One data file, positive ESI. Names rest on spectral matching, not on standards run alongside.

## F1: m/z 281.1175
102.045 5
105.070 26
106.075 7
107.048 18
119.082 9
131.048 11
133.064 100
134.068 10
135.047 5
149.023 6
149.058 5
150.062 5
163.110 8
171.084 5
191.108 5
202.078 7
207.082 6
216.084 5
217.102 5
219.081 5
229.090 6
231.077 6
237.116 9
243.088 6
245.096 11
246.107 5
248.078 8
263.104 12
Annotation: Ion formula C18H17O3+; adduct and structure open. Retention 363 s.
Candidates for C18H18O4 [M+H-H2O]+, with the chance of each: Enterolactone, O=C1OCC(Cc2cccc(O)c2)C1Cc1cccc(O)c1 (0.26); none of these (0.74)
Fragment ions: 105.070: C8H9+ (loss of C10H8O3); 107.048: C7H7O+ (loss of C11H10O2); 131.048: C9H7O+ (loss of C9H10O2); 133.064: C9H9O+ (loss of C9H8O2); 149.023: C8H5O3+ (loss of C10H12); 217.102: C17H13+ (loss of CH2O2 + H2O); 219.081: C16H11O+ (loss of C2H6O2); 245.096: C18H13O+ (loss of 2 H2O); 263.104: C18H15O2+ (loss of H2O)

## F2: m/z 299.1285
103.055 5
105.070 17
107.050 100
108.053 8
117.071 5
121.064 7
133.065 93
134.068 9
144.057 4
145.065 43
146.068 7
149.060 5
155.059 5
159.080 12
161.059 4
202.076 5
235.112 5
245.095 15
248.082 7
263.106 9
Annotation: [M+H]+ of C18H18O4. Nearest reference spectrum Enterolactone, c1c(O)cccc1CC1COC(=O)C1Cc1cccc(O)c1; the fit is partial, so an isomer is as likely. (Lignans, neolignans and related compounds / Furanoid lignans). Retention 362 s.
Fragment ions: 105.070: C8H9+ (loss of C10H10O4); 107.050: C7H7O+ (loss of C11H12O3); 121.064: C8H9O+ (loss of C10H10O3); 133.065: C9H9O+ (loss of C9H10O3); 145.065: C10H9O+ (loss of C8H10O3); 149.060: C9H9O2+ (loss of C9H10O2); 159.080: C11H11O+ (loss of C7H8O3); 161.059: C10H9O2+ (loss of C8H10O2); 235.112: C17H15O+ (loss of CH2O2 + H2O); 245.095: C18H13O+ (loss of 3 H2O); 263.106: C18H15O2+ (loss of 2 H2O)

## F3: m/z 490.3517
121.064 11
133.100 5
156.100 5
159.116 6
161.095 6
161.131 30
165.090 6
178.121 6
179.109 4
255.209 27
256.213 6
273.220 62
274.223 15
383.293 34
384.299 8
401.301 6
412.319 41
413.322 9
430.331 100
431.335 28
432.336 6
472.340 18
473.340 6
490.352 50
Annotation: C29H48NO5+; most likely C29H47NO5 as [M+H]+. No structure assigned. Likely class: Steroids and steroid derivatives. Retention 367 s.
Candidates for C29H47NO5 [M+H]+, with the chance of each: CC(=O)OC1CC(CO)CNC12OC1CC3C4CCC5CC(O)CCC5(C)C4CCC3(C)C1C2C (in silico) (0.15); CC(=O)OC1CCC2(C)C(CCC3C2CCC2(C)C3CC3OC4(NCC(CO)CC4O)C(C)C32)C1 (in silico) (0.03); none of these (0.82)
Fragment ions: 121.064: C8H9O+; 133.100: C10H13+; 159.116: C12H15+; 161.095: C11H13O+; 161.131: C12H17+; 165.090: C10H13O2+; 255.209: C19H27+; 273.220: C19H29O+; 383.293: C26H39O2+ (loss of C3H9NO3); 412.319: C27H42NO2+ (loss of C2H6O3); 430.331: C27H44NO3+ (loss of C2H4O2); 472.340: C29H46NO4+ (loss of H2O); 490.352: C29H48NO5+ precursor

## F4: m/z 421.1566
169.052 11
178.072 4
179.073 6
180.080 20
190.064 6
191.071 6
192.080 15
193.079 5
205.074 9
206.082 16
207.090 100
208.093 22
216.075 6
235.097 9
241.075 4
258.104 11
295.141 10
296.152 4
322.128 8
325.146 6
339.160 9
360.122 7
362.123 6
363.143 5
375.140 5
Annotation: Formula C22H21ClN6O, ion [M+H]+. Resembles Losartan Carboxaldehyde (CCCCc1nc(Cl)c(C=O)n1Cc1ccc(-c2ccccc2-c2nn[nH]n2)cc1) but not peak for peak; possibly an isomer. Compound class: Organoheterocyclic compounds / Azoles. Retention 346 s.
Fragment ions: 169.052: C8H10ClN2+; 180.080: C13H10N+; 190.064: C14H8N+; 192.080: C14H10N+; 206.082: C14H10N2+•; 207.090: C14H11N2+; 235.097: C14H11N4+ (loss of C8H11ClN2O); 241.075: C17H9N2+ (loss of C5H13ClN4O); 339.160: C22H19N4+ (loss of H3ClN2O)

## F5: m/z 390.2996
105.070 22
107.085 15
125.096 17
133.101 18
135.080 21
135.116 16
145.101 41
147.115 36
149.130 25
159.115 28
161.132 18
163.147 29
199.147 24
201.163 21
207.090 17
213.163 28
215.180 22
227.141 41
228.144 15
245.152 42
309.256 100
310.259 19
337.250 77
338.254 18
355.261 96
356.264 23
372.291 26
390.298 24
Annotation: Ion formula probably C24H40NO3+. Likely class: Steroids and steroid derivatives. Retention 358 s.
Fragment ions: 105.070: C8H9+; 107.085: C8H11+; 125.096: C8H13O+; 133.101: C10H13+; 135.080: C9H11O+; 135.116: C10H15+; 145.101: C11H13+; 161.132: C12H17+; 163.147: C12H19+; 199.147: C15H19+ (loss of C9H21NO3); 201.163: C15H21+ (loss of C9H19NO3); 207.090: C11H13NO3+•; 213.163: C16H21+ (loss of C8H19NO3); 215.180: C16H23+ (loss of C8H17NO3); 245.152: C16H21O2+ (loss of C8H19NO); 309.256: C23H33+ (loss of CH7NO3); 337.250: C24H33O+ (loss of 2 H2O + NH3); 355.261: C24H35O2+ (loss of H2O + NH3); 372.291: C24H38NO2+ (loss of H2O); 390.298: C24H40NO3+ precursor

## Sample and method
Organisms in the study include: Homo sapiens, Rattus norvegicus
Mass spectrometer: maXis
Preparation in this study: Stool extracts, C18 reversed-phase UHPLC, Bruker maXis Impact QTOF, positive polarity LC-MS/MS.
Material: stool
Method: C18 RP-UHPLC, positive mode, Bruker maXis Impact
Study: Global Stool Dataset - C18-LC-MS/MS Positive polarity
Keywords: Stool
